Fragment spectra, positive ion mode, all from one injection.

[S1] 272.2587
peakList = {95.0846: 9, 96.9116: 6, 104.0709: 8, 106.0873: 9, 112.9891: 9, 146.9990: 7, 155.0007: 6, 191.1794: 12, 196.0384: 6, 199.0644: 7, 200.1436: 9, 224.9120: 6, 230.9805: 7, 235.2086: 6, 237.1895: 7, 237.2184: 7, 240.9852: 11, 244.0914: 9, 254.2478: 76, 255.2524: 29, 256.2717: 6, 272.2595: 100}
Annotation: Composition C16H34NO2+; not identified further. (p = 0.99). RT 5.4 min.

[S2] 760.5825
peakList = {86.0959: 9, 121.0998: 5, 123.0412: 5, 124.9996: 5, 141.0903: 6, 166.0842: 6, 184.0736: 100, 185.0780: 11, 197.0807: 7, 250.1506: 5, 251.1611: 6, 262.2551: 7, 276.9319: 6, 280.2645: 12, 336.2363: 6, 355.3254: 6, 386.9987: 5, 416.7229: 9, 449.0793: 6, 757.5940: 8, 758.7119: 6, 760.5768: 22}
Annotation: Fragment formulas: 280.2645 C18H34NO+, 197.0807 C10H13O4+, 184.0736 C5H15NO4P+, 86.0959 C5H12N+. Lipid: PC 34:1 (C42H82NO8P, [M+H]+). Sum composition; the individual chains are not resolved. RT 11.5 min.

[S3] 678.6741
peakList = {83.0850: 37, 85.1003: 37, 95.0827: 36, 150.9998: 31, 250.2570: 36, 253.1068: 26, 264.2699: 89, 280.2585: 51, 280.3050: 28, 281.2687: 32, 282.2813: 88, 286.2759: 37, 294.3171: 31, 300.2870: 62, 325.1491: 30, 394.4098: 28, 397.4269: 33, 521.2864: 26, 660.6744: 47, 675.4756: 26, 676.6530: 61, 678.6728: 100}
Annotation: Level 3: Cer 18:1;O2/26:0 | C44H87NO3 | [M+H]+. Double-bond positions are not determined. RT 12.0 min.

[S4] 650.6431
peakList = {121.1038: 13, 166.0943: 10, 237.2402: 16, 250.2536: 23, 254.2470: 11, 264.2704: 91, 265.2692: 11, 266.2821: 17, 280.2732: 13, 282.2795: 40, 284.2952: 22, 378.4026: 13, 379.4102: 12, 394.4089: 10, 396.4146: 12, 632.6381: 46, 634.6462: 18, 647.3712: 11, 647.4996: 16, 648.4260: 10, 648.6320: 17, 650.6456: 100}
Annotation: Main product ions: 284.2952 C18H38NO+, 282.2795 C18H36NO+, 254.2470 C16H32NO+, 250.2536 C17H32N+. ceramide; Cer 18:1;O2/24:0; C42H83NO3; [M+H]+. RT 12.1 min.

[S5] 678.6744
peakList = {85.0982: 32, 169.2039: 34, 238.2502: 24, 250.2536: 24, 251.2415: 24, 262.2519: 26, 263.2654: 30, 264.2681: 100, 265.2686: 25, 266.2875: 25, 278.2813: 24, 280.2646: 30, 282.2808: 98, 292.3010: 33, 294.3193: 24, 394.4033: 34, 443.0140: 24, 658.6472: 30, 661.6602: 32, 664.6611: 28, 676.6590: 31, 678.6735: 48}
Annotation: Peaks explained: 664.6611 C43H86NO3+, 394.4033 C26H52NO+, 292.3010 C20H38N+, 280.2646 C18H34NO+, 264.2681 C18H34N+, 262.2519 C18H32N+. Fragments are those of a ceramide. Mass fits Cer 44:1;O2, C44H87NO3, as [M+H]+. RT 12.6 min.

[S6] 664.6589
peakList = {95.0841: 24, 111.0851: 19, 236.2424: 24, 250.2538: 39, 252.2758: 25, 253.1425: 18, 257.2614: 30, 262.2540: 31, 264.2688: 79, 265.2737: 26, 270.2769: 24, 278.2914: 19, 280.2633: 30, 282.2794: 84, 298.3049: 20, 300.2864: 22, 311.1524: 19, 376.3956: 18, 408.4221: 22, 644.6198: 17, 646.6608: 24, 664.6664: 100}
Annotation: Fragment formulas: 376.3956 C26H50N+, 282.2794 C18H36NO+, 280.2633 C18H34NO+, 264.2688 C18H34N+, 262.2540 C18H32N+, 250.2538 C17H32N+. [M+H]+ of Cer 43:1;O2, C43H85NO3 (rule-based lipid annotation). Co-elutes with S5, which gives this ion as a fragment: possibly formed in the source. RT 12.6 min.

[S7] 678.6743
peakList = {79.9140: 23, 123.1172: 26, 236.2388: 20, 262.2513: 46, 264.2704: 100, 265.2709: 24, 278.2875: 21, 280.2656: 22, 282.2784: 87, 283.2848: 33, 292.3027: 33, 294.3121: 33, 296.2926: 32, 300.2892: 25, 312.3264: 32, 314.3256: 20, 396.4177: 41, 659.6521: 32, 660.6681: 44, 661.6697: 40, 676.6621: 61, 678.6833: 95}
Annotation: Fragments: 660.6681 C44H86NO2+, 396.4177 C26H54NO+, 312.3264 C20H42NO+, 300.2892 C18H38NO2+, 282.2784 C18H36NO+, 123.1172 C9H15+. ceramide; Cer 44:1;O2; C44H87NO3; [M+H]+. Only the total of carbons and double bonds is known. RT 13.3 min.

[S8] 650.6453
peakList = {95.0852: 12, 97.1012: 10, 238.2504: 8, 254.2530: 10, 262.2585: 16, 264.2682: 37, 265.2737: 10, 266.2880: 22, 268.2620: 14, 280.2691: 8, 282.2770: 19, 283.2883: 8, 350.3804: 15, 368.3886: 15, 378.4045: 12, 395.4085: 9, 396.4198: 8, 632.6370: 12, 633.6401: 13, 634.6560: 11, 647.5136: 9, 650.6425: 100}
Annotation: Assigned ions: 632.6370 C42H82NO2+, 368.3886 C24H50NO+, 268.2620 C17H34NO+, 264.2682 C18H34N+. [M+H]+ of Cer 18:1;O2/24:0, C42H83NO3 (rule-based lipid annotation). RT 13.7 min.

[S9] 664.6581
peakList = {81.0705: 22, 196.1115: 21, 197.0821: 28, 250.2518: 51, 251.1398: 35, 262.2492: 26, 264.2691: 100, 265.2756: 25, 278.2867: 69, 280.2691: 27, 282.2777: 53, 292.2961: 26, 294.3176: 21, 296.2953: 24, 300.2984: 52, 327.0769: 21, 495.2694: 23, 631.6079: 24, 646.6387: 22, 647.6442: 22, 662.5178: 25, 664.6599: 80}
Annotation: [M+H]+ of Cer 43:1;O2, C43H85NO3 (rule-based lipid annotation). Sum composition; the individual chains are not resolved. RT 14.0 min.

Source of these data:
Sample origin: Citrus sinensis
Acquired on: maXis 4G
Preparation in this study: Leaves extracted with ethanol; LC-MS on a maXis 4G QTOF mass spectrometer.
Method: maXis 4G LC-MS
Extract: ethanol
Material: leaf
Dataset: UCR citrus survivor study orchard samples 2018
